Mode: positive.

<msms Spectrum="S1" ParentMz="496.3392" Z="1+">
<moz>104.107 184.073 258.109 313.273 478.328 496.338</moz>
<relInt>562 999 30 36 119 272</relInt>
<ann>"C5H14NO+" "C5H15NO4P+" "" "" "C24H49NO6P+ loss of H2O" "C24H51NO7P+ precursor"</ann>
</msms>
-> Level 3: LPC 16:0 | C24H50NO7P | [M+H]+. The spectrum gives chain length, not branching or attachment site. RT = 20.8 min

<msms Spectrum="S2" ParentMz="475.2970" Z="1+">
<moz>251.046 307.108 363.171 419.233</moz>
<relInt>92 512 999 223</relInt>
<ann>"C12H12O4P+" "C16H20O4P+" "C20H28O4P+" "C24H36O4P+ loss of C4H8"</ann>
</msms>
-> Likely formula C28H43O4P ([M+H]+, ion C28H44O4P+). Likely class: Organic phosphoric acids and derivatives. RT = 20.9 min.
Structure candidates for C28H43O4P [M+H]+, most likely first: bis(2,4-ditert-butylphenyl) hydrogen phosphate, CC(C)(C)c1ccc(OP(=O)(O)Oc2ccc(C(C)(C)C)cc2C(C)(C)C)c(C(C)(C)C)c1: 0.56; none of these: 0.44

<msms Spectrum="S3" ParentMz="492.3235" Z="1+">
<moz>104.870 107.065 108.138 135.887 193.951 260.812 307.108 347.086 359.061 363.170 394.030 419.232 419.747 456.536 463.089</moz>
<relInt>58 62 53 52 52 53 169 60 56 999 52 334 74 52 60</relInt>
<ann>"" "" "" "" "" "" "C16H20O4P+" "" "" "C20H28O4P+" "" "C24H36O4P+ loss of C4H11N" "" "" ""</ann>
</msms>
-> Composition C28H47NO4P+; not identified further. This ion alone may not settle the call. RT = 21.1 min

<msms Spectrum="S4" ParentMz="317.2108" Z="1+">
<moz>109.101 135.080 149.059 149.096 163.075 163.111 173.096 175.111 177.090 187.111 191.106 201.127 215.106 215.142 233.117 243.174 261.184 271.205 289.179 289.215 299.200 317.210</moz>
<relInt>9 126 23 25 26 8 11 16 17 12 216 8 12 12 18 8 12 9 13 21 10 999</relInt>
<ann>"" "C9H11O+" "C9H9O2+" "C10H13O+" "C10H11O2+" "" "C12H13O+" "C12H15O+" "C11H13O2+" "C13H15O+" "C12H15O2+" "" "C14H15O2+" "C15H19O+" "C14H17O3+ loss of C6H12" "" "C17H25O2+ loss of C3H4O" "" "C18H25O3+ loss of C2H4" "C19H29O2+ loss of CO" "C20H27O2+ loss of H2O" "C20H29O3+ precursor"</ann>
</msms>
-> Composition C20H29O3+; not identified further. RT = 21.5 min

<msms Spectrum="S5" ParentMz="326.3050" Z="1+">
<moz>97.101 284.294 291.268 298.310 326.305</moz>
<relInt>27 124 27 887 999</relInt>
<ann>"" "C18H38NO+ loss of C2H2O" "" "C19H40NO+ loss of CO" "C20H40NO2+ precursor"</ann>
</msms>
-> Composition C20H40NO2+; not identified further. RT = 21.8 min

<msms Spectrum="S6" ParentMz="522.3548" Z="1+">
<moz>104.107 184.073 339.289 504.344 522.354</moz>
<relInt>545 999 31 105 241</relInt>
<ann>"C5H14NO+" "C5H15NO4P+" "" "C26H51NO6P+ loss of H2O" "C26H53NO7P+ precursor"</ann>
</msms>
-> lysophosphatidylcholine; LPC 18:1; C26H52NO7P; [M+H]+. RT = 21.9 min

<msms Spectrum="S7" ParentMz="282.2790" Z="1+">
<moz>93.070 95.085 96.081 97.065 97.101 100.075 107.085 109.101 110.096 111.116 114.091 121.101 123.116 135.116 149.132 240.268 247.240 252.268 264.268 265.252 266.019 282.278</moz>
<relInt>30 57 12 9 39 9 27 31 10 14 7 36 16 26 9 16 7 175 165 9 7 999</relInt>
<ann>"C7H9+" "C7H11+" "C6H10N+" "C6H9O+" "C7H13+" "C5H10NO+" "C8H11+" "C8H13+" "C7H12N+" "C8H15+" "C6H12NO+" "C9H13+" "C9H15+" "C10H15+" "C11H17+" "C16H34N+ loss of C2H2O" "" "C17H34N+ loss of CH2O" "C18H34N+ loss of H2O" "C18H33O+ loss of NH3" "" "C18H36NO+ precursor"</ann>
</msms>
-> Composition C18H36NO+; not identified further. RT = 22.1 min

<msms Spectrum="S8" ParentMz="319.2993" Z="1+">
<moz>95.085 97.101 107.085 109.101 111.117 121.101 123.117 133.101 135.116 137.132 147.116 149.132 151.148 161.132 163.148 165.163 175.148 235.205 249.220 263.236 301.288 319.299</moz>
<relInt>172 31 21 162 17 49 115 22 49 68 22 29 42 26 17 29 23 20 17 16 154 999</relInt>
<ann>"C7H11+" "C7H13+" "C8H11+" "C8H13+" "C8H15+" "C9H13+" "C9H15+" "C10H13+" "C10H15+" "C10H17+" "C11H15+" "C11H17+" "C11H19+" "C12H17+" "C12H19+" "C12H21+" "C13H19+" "C16H27O+ loss of C6H12" "" "C18H31O+ loss of C4H8" "C22H37+ loss of H2O" "C22H39O+ precursor"</ann>
</msms>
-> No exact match. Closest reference: FA 18:2 ([M+H-H2O]+ 263.2369), shifted by +56.0626 (+C4H8). Ion formula C22H39O+. Probably C4H8 more (longer chain); the site is not known. Treat the relationship as a lead only. RT = 22.2 min

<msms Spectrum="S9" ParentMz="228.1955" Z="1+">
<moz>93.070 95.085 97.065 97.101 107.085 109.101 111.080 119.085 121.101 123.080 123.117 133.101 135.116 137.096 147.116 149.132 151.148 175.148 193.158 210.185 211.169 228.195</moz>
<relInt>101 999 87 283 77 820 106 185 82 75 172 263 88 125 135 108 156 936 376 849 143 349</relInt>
<ann>"C7H9+" "C7H11+" "C6H9O+" "C7H13+" "C8H11+" "C8H13+" "C7H11O+" "C9H11+" "C9H13+" "C8H11O+" "C9H15+" "C10H13+ loss of C3H13NO2" "C10H15+ loss of C3H11NO2" "" "C11H15+ loss of C2H11NO2" "C11H17+ loss of C2H9NO2" "C11H19+ loss of C2H7NO2" "C13H19+ loss of 2 H2O + NH3" "C13H21O+ loss of H2O + NH3" "C13H24NO+ loss of H2O" "C13H23O2+ loss of NH3" "C13H26NO2+ precursor"</ann>
</msms>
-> Composition C13H26NO2+; not identified further. Likely class: Fatty Acyls. RT = 22.4 min

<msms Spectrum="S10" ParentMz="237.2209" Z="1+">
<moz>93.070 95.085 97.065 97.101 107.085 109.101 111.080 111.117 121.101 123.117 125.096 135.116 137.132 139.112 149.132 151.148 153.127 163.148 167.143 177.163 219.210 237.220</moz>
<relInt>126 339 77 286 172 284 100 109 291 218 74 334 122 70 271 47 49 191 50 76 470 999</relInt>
<ann>"C7H9+" "C7H11+" "C6H9O+" "C7H13+" "C8H11+" "C8H13+" "C7H11O+" "C8H15+" "C9H13+" "C9H15+" "C8H13O+" "C10H15+" "C10H17+" "C9H15O+ loss of C7H14" "C11H17+ loss of C5H12O" "C11H19+ loss of C5H10O" "C10H17O+ loss of C6H12" "C12H19+ loss of C4H10O" "C11H19O+ loss of C5H10" "C13H21+ loss of C3H8O" "C16H27+ loss of H2O" "C16H29O+ precursor"</ann>
</msms>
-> Composition C16H29O+; not identified further. RT = 22.9 min

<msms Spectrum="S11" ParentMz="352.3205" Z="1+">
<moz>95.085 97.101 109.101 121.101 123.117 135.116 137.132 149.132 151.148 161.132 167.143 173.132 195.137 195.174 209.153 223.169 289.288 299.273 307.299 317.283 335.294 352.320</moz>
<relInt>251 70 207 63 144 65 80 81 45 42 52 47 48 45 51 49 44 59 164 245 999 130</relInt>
<ann>"C7H11+" "C7H13+" "C8H13+" "C9H13+" "C9H15+" "C10H15+" "C10H17+" "C11H17+" "C11H19+" "C12H17+" "C11H19O+" "C13H17+" "C12H19O2+" "C13H23O+" "C13H21O2+" "C14H23O2+" "C21H37+ loss of CH5NO2" "C22H35+ loss of 2 H2O + NH3" "C21H39O+ loss of CH3NO" "C22H37O+ loss of H2O + NH3" "C22H39O2+ loss of NH3" "C22H42NO2+ precursor"</ann>
</msms>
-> Composition C22H42NO2+; not identified further. RT = 23.3 min

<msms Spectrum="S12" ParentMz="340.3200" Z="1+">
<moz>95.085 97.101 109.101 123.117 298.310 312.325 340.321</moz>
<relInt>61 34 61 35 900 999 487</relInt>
<ann>"C7H11+" "" "C8H13+" "" "C19H40NO+ loss of C2H2O" "C20H42NO+ loss of CO" "C21H42NO2+ precursor"</ann>
</msms>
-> Composition C21H42NO2+; not identified further. RT = 23.5 min

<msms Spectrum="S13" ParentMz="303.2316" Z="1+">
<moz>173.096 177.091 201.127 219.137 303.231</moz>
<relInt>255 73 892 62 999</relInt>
<ann>"C12H13O+" "C11H13O2+" "C14H17O+" "C14H19O2+ loss of C6H12" "C20H31O2+ precursor"</ann>
</msms>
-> Composition C20H31O2+; not identified further. RT = 23.8 min

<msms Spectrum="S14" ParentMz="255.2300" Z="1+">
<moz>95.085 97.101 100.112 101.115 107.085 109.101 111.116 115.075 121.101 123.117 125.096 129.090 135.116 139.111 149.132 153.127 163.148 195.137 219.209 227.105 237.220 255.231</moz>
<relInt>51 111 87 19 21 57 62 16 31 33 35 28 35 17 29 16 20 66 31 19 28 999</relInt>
<ann>"C7H11+" "C7H13+" "" "" "C8H11+" "C8H13+" "C8H15+" "C6H11O2+" "C9H13+" "C9H15+" "C8H13O+" "C7H13O2+" "C10H15+" "C9H15O+" "" "C10H17O+" "" "" "C16H27+ loss of 2 H2O" "" "C16H29O+ loss of H2O" "C16H31O2+ precursor"</ann>
</msms>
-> Composition C16H31O2+; not identified further. RT = 24.3 min

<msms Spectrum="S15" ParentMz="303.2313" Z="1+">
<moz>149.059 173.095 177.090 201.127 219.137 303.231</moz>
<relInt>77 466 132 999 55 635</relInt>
<ann>"C9H9O2+" "C12H13O+" "C11H13O2+" "C14H17O+" "C14H19O2+ loss of C6H12" "C20H31O2+ precursor"</ann>
</msms>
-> Composition C20H31O2+; not identified further. RT = 24.7 min

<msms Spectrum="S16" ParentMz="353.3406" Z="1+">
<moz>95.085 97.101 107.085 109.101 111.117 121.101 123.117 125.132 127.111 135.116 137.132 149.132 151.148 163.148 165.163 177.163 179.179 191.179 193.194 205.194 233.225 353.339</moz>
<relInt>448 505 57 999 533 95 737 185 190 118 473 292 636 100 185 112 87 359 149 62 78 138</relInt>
<ann>"C7H11+" "C7H13+" "C8H11+" "C8H13+" "C8H15+" "C9H13+" "C9H15+" "C9H17+" "C8H15O+" "C10H15+" "C10H17+" "C11H17+" "C11H19+" "C12H19+" "C12H21+" "C13H21+" "C13H23+" "C14H23+" "C14H25+" "" "" "C23H45O2+ precursor"</ann>
</msms>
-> Likely formula C23H44O2 ([M+H]+, ion C23H45O2+). RT = 25.1 min

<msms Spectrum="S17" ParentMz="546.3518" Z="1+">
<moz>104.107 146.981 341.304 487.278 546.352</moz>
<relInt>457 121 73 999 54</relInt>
<ann>"C5H14NO+" "C2H5NaO4P+" "C21H41O3+" "C23H45NaO7P+ loss of C3H9N" "C26H54NNaO7P+ precursor"</ann>
</msms>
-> LPC 18:0, C26H54NO7P, [M+Na]+ (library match). The spectrum gives chain length, not branching or attachment site. Class: lysophosphatidylcholine. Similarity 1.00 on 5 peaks. RT = 25.3 min

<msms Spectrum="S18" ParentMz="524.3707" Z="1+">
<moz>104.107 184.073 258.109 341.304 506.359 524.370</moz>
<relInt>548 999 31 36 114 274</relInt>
<ann>"C5H14NO+" "C5H15NO4P+" "" "" "C26H53NO6P+ loss of H2O" "C26H55NO7P+ precursor"</ann>
</msms>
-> [M+H]+ of LPC 18:0, C26H54NO7P (rule-based lipid annotation). Branching and the place of the chain on the backbone are not determined. RT = 25.4 min

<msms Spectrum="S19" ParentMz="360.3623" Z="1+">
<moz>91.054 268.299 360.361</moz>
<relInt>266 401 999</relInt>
<ann>"C7H7+" "C18H38N+ loss of C7H8" "C25H46N+ precursor"</ann>
</msms>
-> [M]+ of C25H46N: Cetalkonium, CCCCCCCCCCCCCCCC[N+](C)(C)Cc1ccccc1, or an isomer much like it. Likely class: Benzene and substituted derivatives. RT = 25.9 min.
Structure candidates for C25H46N [M]+, most likely first: Cetalkonium, CCCCCCCCCCCCCCCC[N+](C)(C)Cc1ccccc1: 0.46; none of these: 0.54

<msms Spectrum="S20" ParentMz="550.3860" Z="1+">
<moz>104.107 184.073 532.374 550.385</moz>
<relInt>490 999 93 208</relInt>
<ann>"C5H14NO+" "C5H15NO4P+" "C28H55NO6P+ loss of H2O" "C28H57NO7P+ precursor"</ann>
</msms>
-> Lipid: LPC 20:1 (C28H56NO7P, [M+H]+). RT = 26.1 min

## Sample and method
Source: Homo sapiens
Acquired on: LTQ Orbitrap Velos
Preparation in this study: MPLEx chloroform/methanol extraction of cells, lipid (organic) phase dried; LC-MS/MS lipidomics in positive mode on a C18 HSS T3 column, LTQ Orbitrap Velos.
Sample metadata: method: lipidomics LC-MS/MS, HSST3 column, positive mode; material: primary lung fibroblasts; treatment: icMERS-CoV infection; time: 24 h
Title: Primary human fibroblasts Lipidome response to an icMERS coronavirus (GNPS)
